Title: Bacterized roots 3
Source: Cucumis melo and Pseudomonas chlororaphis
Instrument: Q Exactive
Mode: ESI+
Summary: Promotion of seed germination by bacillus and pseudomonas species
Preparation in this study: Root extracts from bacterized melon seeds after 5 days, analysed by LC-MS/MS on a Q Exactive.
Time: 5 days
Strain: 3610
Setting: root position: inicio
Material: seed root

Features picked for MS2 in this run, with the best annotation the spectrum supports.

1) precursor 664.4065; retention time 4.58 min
{147.1168, 0.673} C11H15+ / {149.0961, 0.390} C10H13O+ / {175.1120, 0.790} C12H15O+ / {177.0910, 1.000} C11H13O2+ / {189.1274, 0.873} C13H17O+ / {325.2165, 0.492} C22H29O2+ / {365.2478, 0.776} C25H33O2+ / {367.2274, 0.720} C24H31O3+ / {385.2378, 0.857} C24H33O4+ / {449.3044, 0.462}
Annotation: Likely formula C36H54O10 ([M+NH4]+, ion C36H58NO10+). Likely class: Steroids and steroid derivatives. (p = 0.92)

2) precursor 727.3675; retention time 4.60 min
{156.0182, 0.056} / {188.9055, 0.041} / {284.7410, 0.051} / {351.1417, 0.341} C16H24NaO7+ / {552.9163, 0.047} / {667.3449, 1.000} C36H52NaO10+ loss of C2H4O2 / {727.3651, 0.681} C38H56NaO12+ (precursor)
Annotation: Composition C38H56NaO12+; not identified further. (p = 0.95).
Chance of each structure for C38H56O12 [M+Na]+: CC(=O)OC1CC23CC24CCC(OC2OC(CO)C(O)C(O)C2O)C(C)(C)C4CC=C3C2(C)CC3(O)OC(C(=O)C4OC4(C)C)C(C)C3C12C 13%; other 87%

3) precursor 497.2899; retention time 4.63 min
{113.0963, 0.161} C7H13O+ / {135.0803, 0.131} C9H11O+ / {139.0751, 0.265} C8H11O2+ / {149.0954, 0.260} C10H13O+ / {163.0753, 1.000} C10H11O2+ / {181.0861, 0.138} C10H13O3+ / {219.1013, 0.170} C13H15O3+ / {385.2009, 0.350} C23H29O5+ / {479.2796, 0.374} C30H39O5+ loss of H2O / {497.2884, 0.873} C30H41O6+ (precursor)
Annotation: Composition C30H41O6+; not identified further. Likely class: Steroids and steroid derivatives. Possibly formed in the source. (p = 1.00)

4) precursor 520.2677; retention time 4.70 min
{79.0545, 0.078} C6H7+ / {81.0700, 0.159} C6H9+ / {91.0542, 0.040} C7H7+ / {93.0698, 0.103} C7H9+ / {95.0855, 0.156} C7H11+ / {107.0856, 0.080} C8H11+ / {109.1013, 0.071} C8H13+ / {121.1013, 0.048} C9H13+ / {135.1168, 0.037} / {335.2579, 1.000} C21H35O3+
Annotation: Composition C24H43NO9P+; not identified further. Likely class: Glycerophospholipids. (p = 0.99)

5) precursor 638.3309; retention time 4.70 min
{81.0699, 0.094} C6H9+ / {93.0698, 0.073} C7H9+ / {95.0854, 0.123} C7H11+ / {107.0856, 0.043} C8H11+ / {109.1012, 0.039} / {220.0373, 0.280} C7H11NO5P+ / {268.0580, 0.035} / {286.0677, 0.036} / {335.2577, 1.000} C21H35O3+
Annotation: Composition C29H53NO12P+; not identified further. Likely class: Glycerophospholipids. (p = 0.98)

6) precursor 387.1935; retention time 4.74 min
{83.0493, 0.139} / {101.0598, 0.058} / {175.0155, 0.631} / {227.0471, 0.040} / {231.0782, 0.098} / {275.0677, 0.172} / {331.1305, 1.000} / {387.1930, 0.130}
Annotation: No annotation.

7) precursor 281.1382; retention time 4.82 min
{81.0337, 0.047} C5H5O+ / {83.0493, 0.101} C5H7O+ / {85.0285, 0.102} C4H5O2+ / {91.0390, 0.062} C3H7O3+ / {107.0855, 0.564} C8H11+ / {111.0440, 0.099} C6H7O2+ / {119.0856, 0.080} C9H11+ / {129.0546, 0.092} C6H9O3+ / {135.0804, 1.000} C9H11O+ / {147.0652, 0.071} C6H11O4+
Annotation: Composition C15H21O5+; not identified further. (p = 0.99).
Chance of each structure for C15H22O6 [M+H-H2O]+: Cc1ccc(C2OC(CO)C(O)C(C(O)CO)O2)cc1C 9%; Cc1ccc(C2OCC(O)C(C(O)C(O)CO)O2)c(C)c1 5%; other 86%

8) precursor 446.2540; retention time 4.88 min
{91.0542, 0.031} / {107.0854, 0.121} C8H11+ / {119.0856, 1.000} C9H11+ / {135.0804, 0.316} C9H11O+ / {147.0654, 0.035} / {281.1382, 0.035}
Annotation: Composition C25H36NO6+; not identified further. (p = 1.00)

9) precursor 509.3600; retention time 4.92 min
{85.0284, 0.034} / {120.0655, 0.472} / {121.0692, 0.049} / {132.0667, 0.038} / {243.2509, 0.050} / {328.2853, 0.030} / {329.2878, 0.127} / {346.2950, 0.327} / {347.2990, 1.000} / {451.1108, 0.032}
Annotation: Unknown.

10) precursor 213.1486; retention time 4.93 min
{93.0698, 0.084} C7H9+ / {95.0856, 0.138} C7H11+ / {107.0855, 0.163} C8H11+ / {111.0441, 1.000} C6H7O2+ / {125.0598, 0.216} C7H9O2+ loss of C5H12O / {135.0805, 0.173} C9H11O+ loss of C3H10O2 / {135.1168, 0.291} C10H15+ loss of C2H6O3 / {145.1012, 0.247} C11H13+ loss of CH8O3 / {163.1118, 0.319} C11H15O+ loss of CH6O2 / {181.1224, 0.687} C11H17O2+ loss of CH4O
Annotation: Likely formula C12H20O3 ([M+H]+, ion C12H21O3+). (p = 0.95)

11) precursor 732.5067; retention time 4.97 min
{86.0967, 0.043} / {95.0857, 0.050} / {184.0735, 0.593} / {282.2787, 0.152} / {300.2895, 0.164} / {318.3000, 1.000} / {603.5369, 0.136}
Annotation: No annotation.

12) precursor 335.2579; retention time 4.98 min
{79.0544, 0.245} C6H7+ / {81.0700, 0.588} C6H9+ / {91.0543, 0.120} C7H7+ / {93.0699, 0.336} C7H9+ / {95.0855, 0.559} C7H11+ / {107.0855, 0.236} C8H11+ / {109.1012, 0.300} C8H13+ / {121.1011, 0.233} C9H13+ / {135.1167, 0.158} C10H15+ / {335.2579, 1.000} C21H35O3+ (precursor)
Annotation: Composition C21H35O3+; not identified further. (p = 1.00)
